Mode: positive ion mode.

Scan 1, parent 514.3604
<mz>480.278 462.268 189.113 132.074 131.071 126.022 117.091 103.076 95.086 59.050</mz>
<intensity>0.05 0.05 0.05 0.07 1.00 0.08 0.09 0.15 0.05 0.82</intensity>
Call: C24H52NO10+; most likely C24H48O10 as [M+NH4]+. No structure assigned. Eluted at 236 s.
Candidates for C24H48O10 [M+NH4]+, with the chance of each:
- CC(O)COC(C)COC(C)COC(C)COC(C)COC(C)COC(C)COC(C)C(=O)O (in silico): 0.16
- CC(O)COC(C)COC(C)COC(C)C(=O)OC(C)COC(C)COC(C)COC(C)CO: 0.08
- CC(O)COC(C)COC(C)COC(C)COC(C)COC(C)COC(C)COCCC(=O)O: 0.04
- none of these: 0.72
Peak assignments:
- m/z 189.113 C9H17O4+
- m/z 131.071 C6H11O3+
- m/z 117.091 C6H13O2+
- m/z 103.076 C5H11O2+
- m/z 95.086 C7H11+
- m/z 59.050 C3H7O+

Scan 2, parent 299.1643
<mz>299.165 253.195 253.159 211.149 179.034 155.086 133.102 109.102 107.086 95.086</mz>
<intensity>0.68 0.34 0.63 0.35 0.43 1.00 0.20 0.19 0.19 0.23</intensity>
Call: The ion is C19H23O3+. Eluted at 238 s.
Peak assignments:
- m/z 299.165 C19H23O3+ precursor
- m/z 253.159 C18H21O+ loss of CH2O2
- m/z 211.149 C16H19+ loss of C3H4O3
- m/z 155.086 C12H11+ loss of C7H12O3
- m/z 133.102 C10H13+ loss of C9H10O3
- m/z 109.102 C8H13+ loss of C11H10O3
- m/z 107.086 C8H11+ loss of C11H12O3
- m/z 95.086 C7H11+

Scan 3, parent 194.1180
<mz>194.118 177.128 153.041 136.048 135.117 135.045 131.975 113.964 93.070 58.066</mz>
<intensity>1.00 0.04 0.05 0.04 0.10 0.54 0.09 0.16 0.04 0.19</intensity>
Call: The ion is C11H16NO2+. Eluted at 239 s.
Candidates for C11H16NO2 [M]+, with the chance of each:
- (4-carboxyphenyl)methyl-trimethylazanium, C[N+](C)(C)Cc1ccc(C(=O)O)cc1: 0.30
- none of these: 0.70
Peak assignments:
- m/z 194.118 C11H16NO2+ precursor
- m/z 135.117 C10H15+ loss of CHNO2
- m/z 135.045 C8H7O2+ loss of C3H9N
- m/z 93.070 C7H9+ loss of C4H7NO2
- m/z 58.066 C3H8N+ loss of C8H8O2

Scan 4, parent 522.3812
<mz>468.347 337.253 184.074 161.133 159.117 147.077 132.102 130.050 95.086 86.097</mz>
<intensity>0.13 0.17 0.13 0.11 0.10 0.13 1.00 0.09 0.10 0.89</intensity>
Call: C30H52NO6+; most likely C30H51NO6 as [M+H]+. No structure assigned. Eluted at 245 s.
Candidates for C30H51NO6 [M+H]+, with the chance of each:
- CC(C)CC(NC(=O)CCC(C)C1CCC2C3C(O)C(O)C4CC(O)CCC4(C)C3CCC12C)C(=O)O (in silico): 0.20
- Ile/Leu-gMCA, CCC(C)C(NC(=O)CCC(C)C1CCC2C3C(O)C(O)C4CC(O)CCC4(C)C3CCC12C)C(=O)O (in silico): 0.03
- none of these: 0.77
Peak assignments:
- m/z 468.347 C30H46NO3+ loss of 3 H2O
- m/z 184.074 C9H12O4+•
- m/z 161.133 C12H17+
- m/z 159.117 C12H15+
- m/z 132.102 C6H14NO2+
- m/z 130.050 C5H8NO3+
- m/z 95.086 C7H11+
- m/z 86.097 C5H12N+

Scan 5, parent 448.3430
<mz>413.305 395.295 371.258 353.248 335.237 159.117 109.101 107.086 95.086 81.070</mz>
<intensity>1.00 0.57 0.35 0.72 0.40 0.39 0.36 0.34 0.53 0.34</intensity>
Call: The ion is C27H46NO4+. Class: Steroids and steroid derivatives. Eluted at 250 s.
Peak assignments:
- m/z 413.305 C27H41O3+ loss of H2O + NH3
- m/z 395.295 C27H39O2+ loss of 2 H2O + NH3
- m/z 371.258 C24H35O3+ loss of C3H11NO
- m/z 353.248 C24H33O2+ loss of C3H13NO2
- m/z 335.237 C24H31O+ loss of C3H15NO3
- m/z 159.117 C12H15+
- m/z 109.101 C8H13+
- m/z 107.086 C8H11+
- m/z 95.086 C7H11+
- m/z 81.070 C6H9+

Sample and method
Organism or sample type: Mus musculus
MS platform: Q-Exactive
Material: feces
Dataset: assorted dataset
Tags: hypoxia atherosclerosis sleep apnea
Accession: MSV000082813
